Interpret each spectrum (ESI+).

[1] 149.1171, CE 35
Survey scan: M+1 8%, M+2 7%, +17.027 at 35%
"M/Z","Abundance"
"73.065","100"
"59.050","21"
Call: Ion formula C7H17O3+; adduct and structure open. Likely class: Organooxygen compounds. (p = 0.98). RT 27.8 min.
Peaks:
73.065 C4H9O+ (C3H8O2 lost)
59.050 C3H7O+ (C4H10O2 lost)

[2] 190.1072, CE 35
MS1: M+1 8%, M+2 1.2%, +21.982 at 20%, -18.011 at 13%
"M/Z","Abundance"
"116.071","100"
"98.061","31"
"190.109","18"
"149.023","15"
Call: Ion formula C8H16NO4+; adduct and structure open. Likely class: Carboxylic acids and derivatives. (p = 1.00). RT 27.9 min.
Peaks:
190.109 C8H16NO4+ precursor
116.071 C5H10NO2+ (C3H6O2 lost)
98.061 C5H8NO+ (C3H8O3 lost)

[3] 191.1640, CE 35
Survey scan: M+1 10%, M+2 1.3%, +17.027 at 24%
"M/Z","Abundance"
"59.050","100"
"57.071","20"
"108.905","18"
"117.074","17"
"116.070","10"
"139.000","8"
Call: Ion C10H23O3+, likely [M+H]+ of C10H22O3; structure open. Likely class: Organooxygen compounds. (p = 0.99). RT 28.0 min.
Peaks:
59.050 C3H7O+ (C7H16O2 lost)
57.071 C4H9+ (C6H14O3 lost)
Ranked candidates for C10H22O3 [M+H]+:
1-(1-butoxypropan-2-yloxy)propan-2-ol, CCCCOCC(C)OCC(C)O (19%)
2-(2-butoxypropoxy)propan-1-ol, CCCCOC(C)COC(C)CO (3%)
not listed (78%)

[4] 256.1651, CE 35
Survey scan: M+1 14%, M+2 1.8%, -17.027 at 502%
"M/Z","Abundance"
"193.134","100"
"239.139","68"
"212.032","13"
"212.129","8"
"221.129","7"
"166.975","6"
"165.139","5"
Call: Ion C12H22N3O3+, likely [M+NH4]+ of C12H18N2O3; structure open. (p = 0.94). RT 28.0 min.
Peaks:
239.139 C12H19N2O3+ (NH3 lost)
221.129 C12H17N2O2+ (H2O + NH3 lost)
212.129 C11H18NO3+ (CH4N2 lost)
193.134 C11H17N2O+ (CH5NO2 lost)
165.139 C10H17N2+ (C2H5NO3 lost)

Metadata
Organism or sample type: Mus musculus
MS platform: Thermo Q Exactive Orbitrap
Study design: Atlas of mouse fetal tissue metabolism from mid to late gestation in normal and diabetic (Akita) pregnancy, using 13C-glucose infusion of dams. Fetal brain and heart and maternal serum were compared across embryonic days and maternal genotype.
Treatment: 13C-glucose infusion of dam for 3 hours
Genotype: wild type dam
Time: embryonic day 10
Material: fetal brain
Health: normal pregnancy (euglycemic)
Project: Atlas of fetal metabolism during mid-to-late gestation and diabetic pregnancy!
